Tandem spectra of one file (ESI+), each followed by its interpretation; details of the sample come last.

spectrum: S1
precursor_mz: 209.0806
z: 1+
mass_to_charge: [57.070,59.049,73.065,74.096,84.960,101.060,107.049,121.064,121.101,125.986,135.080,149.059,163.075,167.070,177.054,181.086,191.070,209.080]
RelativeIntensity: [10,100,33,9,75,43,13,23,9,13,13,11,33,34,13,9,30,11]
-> Ion formula C11H13O4+; adduct and structure open. Retention time: 6.6 min.
Assigned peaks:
209.080 C11H13O4+ precursor
191.070 C11H11O3+ (loss of H2O)
181.086 C10H13O3+ (loss of CO)
177.054 C10H9O3+ (loss of CH4O)
167.070 C9H11O3+ (loss of C2H2O)
163.075 C10H11O2+ (loss of CH2O2)
149.059 C9H9O2+ (loss of C2H4O2)
135.080 C9H11O+ (loss of C2H2O3)
121.101 C9H13+ (loss of C2O4)
121.064 C8H9O+ (loss of C3H4O3)
107.049 C7H7O+
101.060 C5H9O2+
73.065 C4H9O+
59.049 C3H7O+
57.070 C4H9+

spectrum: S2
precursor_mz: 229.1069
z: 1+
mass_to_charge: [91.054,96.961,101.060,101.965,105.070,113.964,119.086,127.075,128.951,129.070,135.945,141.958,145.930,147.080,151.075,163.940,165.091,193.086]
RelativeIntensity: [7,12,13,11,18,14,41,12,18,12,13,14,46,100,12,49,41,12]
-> Likely formula C11H16O5 ([M+H]+, ion C11H17O5+). Retention time: 6.7 min.
Assigned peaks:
193.086 C11H13O3+ (loss of 2 H2O)
165.091 C10H13O2+ (loss of CH2O2 + H2O)
151.075 C9H11O2+ (loss of C2H6O3)
147.080 C10H11O+ (loss of CH6O4)
129.070 C10H9+
127.075 C7H11O2+
119.086 C9H11+
105.070 C8H9+
101.060 C5H9O2+
91.054 C7H7+

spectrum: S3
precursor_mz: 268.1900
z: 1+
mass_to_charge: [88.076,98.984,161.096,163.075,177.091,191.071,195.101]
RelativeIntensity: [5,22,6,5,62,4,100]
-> Ion formula C15H26NO3+; adduct and structure open. Retention time: 6.7 min.
Assigned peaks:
195.101 C11H15O3+ (loss of C4H11N)

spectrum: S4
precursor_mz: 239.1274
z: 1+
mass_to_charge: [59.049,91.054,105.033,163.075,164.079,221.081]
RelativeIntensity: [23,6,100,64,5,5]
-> Likely formula C13H18O4 ([M+H]+, ion C13H19O4+). Retention time: 6.7 min.
Assigned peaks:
163.075 C10H11O2+ (loss of C3H8O2)
105.033 C7H5O+
91.054 C7H7+
59.049 C3H7O+
Candidates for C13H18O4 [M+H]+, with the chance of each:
2-[2-(2-methoxyethoxy)ethoxy]-1-phenylethanone, COCCOCCOCC(=O)c1ccccc1, p=14%
1-(2-hydroxypropoxy)propan-2-yl benzoate, CC(O)COCC(C)OC(=O)c1ccccc1, p=9%
other, p=77%

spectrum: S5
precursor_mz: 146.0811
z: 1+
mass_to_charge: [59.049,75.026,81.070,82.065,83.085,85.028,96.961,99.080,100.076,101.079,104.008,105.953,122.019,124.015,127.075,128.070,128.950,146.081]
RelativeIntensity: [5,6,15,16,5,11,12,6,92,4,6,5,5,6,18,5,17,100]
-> Likely formula C6H11NO3 ([M+H]+, ion C6H12NO3+). Class: Carboxylic acids and derivatives. Retention time: 6.7 min.
Assigned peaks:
146.081 C6H12NO3+ precursor
128.070 C6H10NO2+ (loss of H2O)
100.076 C5H10NO+ (loss of CH2O2)
85.028 C4H5O2+ (loss of C2H7NO)
82.065 C5H8N+ (loss of CH2O2 + H2O)
59.049 C3H7O+ (loss of C3H5NO2)

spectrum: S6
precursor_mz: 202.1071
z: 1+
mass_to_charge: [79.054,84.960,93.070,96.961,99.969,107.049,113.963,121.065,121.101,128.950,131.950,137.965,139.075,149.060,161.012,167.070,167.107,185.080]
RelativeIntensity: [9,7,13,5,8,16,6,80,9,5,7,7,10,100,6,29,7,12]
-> Likely formula C9H12O4 ([M+NH4]+, ion C9H16NO4+). Retention time: 6.7 min.
Assigned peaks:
185.080 C9H13O4+ (loss of NH3)
167.070 C9H11O3+ (loss of H2O + NH3)
149.060 C9H9O2+ (loss of 2 H2O + NH3)
139.075 C8H11O2+ (loss of CH5NO2)
121.065 C8H9O+ (loss of CH7NO3)
107.049 C7H7O+ (loss of C2H9NO3)
93.070 C7H9+
79.054 C6H7+

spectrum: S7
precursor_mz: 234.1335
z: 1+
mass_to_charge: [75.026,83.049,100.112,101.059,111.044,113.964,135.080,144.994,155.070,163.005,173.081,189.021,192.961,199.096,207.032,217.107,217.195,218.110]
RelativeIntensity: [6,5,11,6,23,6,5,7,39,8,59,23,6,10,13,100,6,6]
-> Ion formula C10H20NO5+; adduct and structure open. Class: Carboxylic acids and derivatives. Retention time: 6.7 min.
Assigned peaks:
217.107 C10H17O5+ (loss of NH3)
199.096 C10H15O4+ (loss of H2O + NH3)
173.081 C8H13O4+ (loss of C2H7NO)
155.070 C8H11O3+ (loss of C2H9NO2)
135.080 C9H11O+ (loss of CH9NO4)
111.044 C6H7O2+
101.059 C5H9O2+
83.049 C5H7O+

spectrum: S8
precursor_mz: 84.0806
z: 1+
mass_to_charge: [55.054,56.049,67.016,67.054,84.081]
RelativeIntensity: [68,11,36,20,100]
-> Ion formula C5H10N+; adduct and structure open. Retention time: 6.8 min.
Assigned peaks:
84.081 C5H10N+ precursor
67.054 C5H7+ (loss of NH3)
56.049 C3H6N+ (loss of C2H4)
55.054 C4H7+ (loss of CH3N)

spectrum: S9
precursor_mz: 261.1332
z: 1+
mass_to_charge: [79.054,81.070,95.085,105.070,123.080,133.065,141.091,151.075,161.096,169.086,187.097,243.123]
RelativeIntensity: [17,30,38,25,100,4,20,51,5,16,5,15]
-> Ion formula C12H21O6+; adduct and structure open. Retention time: 6.8 min.
Assigned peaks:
243.123 C12H19O5+ (loss of H2O)
169.086 C9H13O3+ (loss of C3H8O3)
161.096 C11H13O+
151.075 C9H11O2+
141.091 C8H13O2+
133.065 C9H9O+
123.080 C8H11O+
105.070 C8H9+
95.085 C7H11+
81.070 C6H9+
79.054 C6H7+

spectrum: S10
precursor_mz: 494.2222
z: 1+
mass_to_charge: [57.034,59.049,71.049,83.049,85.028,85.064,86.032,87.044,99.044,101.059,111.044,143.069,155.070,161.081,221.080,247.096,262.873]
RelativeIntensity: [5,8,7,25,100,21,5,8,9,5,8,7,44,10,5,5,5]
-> Likely formula C21H32O12 ([M+NH4]+, ion C21H36NO12+). Class: Organooxygen compounds. Retention time: 6.8 min.
Assigned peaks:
247.096 C14H15O4+
221.080 C12H13O4+
161.081 C7H13O4+
155.070 C8H11O3+
143.069 C7H11O3+
111.044 C6H7O2+
101.059 C5H9O2+
99.044 C5H7O2+
87.044 C4H7O2+
85.064 C5H9O+
85.028 C4H5O2+
83.049 C5H7O+
71.049 C4H7O+
59.049 C3H7O+
57.034 C3H5O+

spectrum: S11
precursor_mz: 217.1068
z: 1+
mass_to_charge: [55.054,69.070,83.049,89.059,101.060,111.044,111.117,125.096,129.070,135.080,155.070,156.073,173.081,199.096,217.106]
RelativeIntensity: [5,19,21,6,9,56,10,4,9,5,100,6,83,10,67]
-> Ion formula C10H17O5+; adduct and structure open. Retention time: 6.8 min.
Assigned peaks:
217.106 C10H17O5+ precursor
199.096 C10H15O4+ (loss of H2O)
173.081 C8H13O4+ (loss of C2H4O)
155.070 C8H11O3+ (loss of C2H6O2)
135.080 C9H11O+ (loss of CH6O4)
125.096 C8H13O+ (loss of C2H4O4)
111.117 C8H15+
111.044 C6H7O2+
101.060 C5H9O2+
89.059 C4H9O2+
83.049 C5H7O+
69.070 C5H9+
55.054 C4H7+

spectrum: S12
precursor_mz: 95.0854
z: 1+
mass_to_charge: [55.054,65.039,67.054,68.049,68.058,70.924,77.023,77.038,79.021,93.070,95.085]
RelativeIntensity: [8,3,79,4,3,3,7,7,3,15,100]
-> Ion formula C7H11+; adduct and structure open. May be an in-source fragment. Retention time: 6.8 min.
Assigned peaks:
95.085 C7H11+ precursor
67.054 C5H7+ (loss of C2H4)
65.039 C5H5+ (loss of C2H6)
55.054 C4H7+ (loss of C3H4)

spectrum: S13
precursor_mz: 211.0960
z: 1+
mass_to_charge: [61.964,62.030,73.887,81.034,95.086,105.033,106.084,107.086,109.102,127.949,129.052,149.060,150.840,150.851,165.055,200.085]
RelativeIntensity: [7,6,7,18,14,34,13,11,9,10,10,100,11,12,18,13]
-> Likely formula C11H14O4 ([M+H]+, ion C11H15O4+). Retention time: 6.8 min.
Assigned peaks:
165.055 C9H9O3+ (loss of C2H6O)
149.060 C9H9O2+ (loss of C2H6O2)
109.102 C8H13+
107.086 C8H11+
105.033 C7H5O+
95.086 C7H11+
81.034 C5H5O+
Candidates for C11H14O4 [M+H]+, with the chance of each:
2-(2-Hydroxyethoxy)ethyl benzoate, O=C(OCCOCCO)c1ccccc1, p=46%
other, p=54%

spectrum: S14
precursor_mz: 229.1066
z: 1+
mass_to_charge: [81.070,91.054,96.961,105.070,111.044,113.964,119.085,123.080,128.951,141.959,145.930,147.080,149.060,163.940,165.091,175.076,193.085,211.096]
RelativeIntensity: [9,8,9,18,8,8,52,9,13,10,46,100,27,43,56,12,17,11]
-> Likely formula C11H16O5 ([M+H]+, ion C11H17O5+). Retention time: 6.8 min.
Assigned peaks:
211.096 C11H15O4+ (loss of H2O)
193.085 C11H13O3+ (loss of 2 H2O)
175.076 C11H11O2+ (loss of 3 H2O)
165.091 C10H13O2+ (loss of CH2O2 + H2O)
149.060 C9H9O2+ (loss of C2H8O3)
147.080 C10H11O+ (loss of CH6O4)
123.080 C8H11O+
119.085 C9H11+
111.044 C6H7O2+
105.070 C8H9+
91.054 C7H7+
81.070 C6H9+

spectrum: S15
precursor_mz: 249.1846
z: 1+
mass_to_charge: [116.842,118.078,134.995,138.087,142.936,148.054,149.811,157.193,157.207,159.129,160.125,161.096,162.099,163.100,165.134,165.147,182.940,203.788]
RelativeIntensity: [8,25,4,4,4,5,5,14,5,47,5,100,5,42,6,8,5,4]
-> Ion formula C16H25O2+; adduct and structure open. May be an in-source fragment. Retention time: 6.9 min.
Assigned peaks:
161.096 C11H13O+ (loss of C5H12O)
118.078 C9H10+•

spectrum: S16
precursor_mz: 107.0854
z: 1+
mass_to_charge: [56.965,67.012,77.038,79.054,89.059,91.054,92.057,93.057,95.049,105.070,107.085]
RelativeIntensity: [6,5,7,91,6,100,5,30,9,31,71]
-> Ion formula C8H11+; adduct and structure open. Retention time: 7.0 min.
Assigned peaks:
107.085 C8H11+ precursor
91.054 C7H7+ (loss of CH4)
79.054 C6H7+ (loss of C2H4)
77.038 C6H5+ (loss of C2H6)
Candidates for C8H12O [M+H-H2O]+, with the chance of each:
2,5-dimethylcyclohexa-2,4-dien-1-ol, CC1=CC=C(C)C(O)C1, p=7%
1,5-dimethylcyclohexa-2,4-dien-1-ol, CC1=CC=CC(C)(O)C1, p=6%
1,4-dimethylcyclohexa-2,4-dien-1-ol, CC1=CCC(C)(O)C=C1, p=5%
other, p=82%

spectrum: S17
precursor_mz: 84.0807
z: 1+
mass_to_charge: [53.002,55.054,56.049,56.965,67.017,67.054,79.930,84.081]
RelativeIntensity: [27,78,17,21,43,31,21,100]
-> Ion formula C5H10N+; adduct and structure open. Retention time: 7.0 min.
Assigned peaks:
84.081 C5H10N+ precursor
67.054 C5H7+ (loss of NH3)
56.049 C3H6N+ (loss of C2H4)
55.054 C4H7+ (loss of CH3N)
Candidates, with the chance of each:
Isovaleramide, CC(C)CC(N)=O as [M+H-H2O]+, p=13%
1,2,3,6-Tetrahydropyridine, C1=CCNCC1 as [M+H]+, p=4%
N-Butylformamide, CCCCNC=O as [M+H-H2O]+, p=3%
other, p=80%

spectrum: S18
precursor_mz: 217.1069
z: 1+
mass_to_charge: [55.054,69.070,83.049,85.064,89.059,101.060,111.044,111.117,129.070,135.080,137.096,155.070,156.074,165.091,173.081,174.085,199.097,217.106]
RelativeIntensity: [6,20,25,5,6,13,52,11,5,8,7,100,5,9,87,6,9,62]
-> Ion formula C10H17O5+; adduct and structure open. Retention time: 7.0 min.
Assigned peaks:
217.106 C10H17O5+ precursor
199.097 C10H15O4+ (loss of H2O)
173.081 C8H13O4+ (loss of C2H4O)
155.070 C8H11O3+ (loss of C2H6O2)
137.096 C9H13O+ (loss of CH4O4)
135.080 C9H11O+ (loss of CH6O4)
111.117 C8H15+
111.044 C6H7O2+
101.060 C5H9O2+
89.059 C4H9O2+
85.064 C5H9O+
83.049 C5H7O+
69.070 C5H9+
55.054 C4H7+

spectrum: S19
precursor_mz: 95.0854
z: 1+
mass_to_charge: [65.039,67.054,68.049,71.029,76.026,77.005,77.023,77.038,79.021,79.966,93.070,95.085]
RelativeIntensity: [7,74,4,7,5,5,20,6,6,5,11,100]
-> Ion formula C7H11+; adduct and structure open. May be an in-source fragment. Retention time: 7.0 min.
Assigned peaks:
95.085 C7H11+ precursor
67.054 C5H7+ (loss of C2H4)
65.039 C5H5+ (loss of C2H6)

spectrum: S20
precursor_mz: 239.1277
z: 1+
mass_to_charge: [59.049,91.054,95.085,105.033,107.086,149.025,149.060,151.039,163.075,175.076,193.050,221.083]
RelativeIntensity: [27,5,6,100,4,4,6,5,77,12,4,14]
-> Likely formula C13H18O4 ([M+H]+, ion C13H19O4+). Retention time: 7.0 min.
Assigned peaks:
175.076 C11H11O2+ (loss of C2H8O2)
163.075 C10H11O2+ (loss of C3H8O2)
151.039 C8H7O3+ (loss of C5H12O)
149.060 C9H9O2+ (loss of C4H10O2)
107.086 C8H11+
105.033 C7H5O+
95.085 C7H11+
91.054 C7H7+
59.049 C3H7O+
Candidates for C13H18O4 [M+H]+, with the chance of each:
2-[2-(2-methoxyethoxy)ethoxy]-1-phenylethanone, COCCOCCOCC(=O)c1ccccc1, p=14%
1-(2-hydroxypropoxy)propan-2-yl benzoate, CC(O)COCC(C)OC(=O)c1ccccc1, p=9%
other, p=77%

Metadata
Listed for the study as a whole: Bacteria, Fungi
Instrument: Q Exactive Plus
Study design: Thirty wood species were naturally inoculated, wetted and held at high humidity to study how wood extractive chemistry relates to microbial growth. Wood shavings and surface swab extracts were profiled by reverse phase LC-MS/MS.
Method: reverse phase LC-MS/MS, Q Exactive Plus
Extract: 50% methanol soak
Material: wood shavings extract
Project: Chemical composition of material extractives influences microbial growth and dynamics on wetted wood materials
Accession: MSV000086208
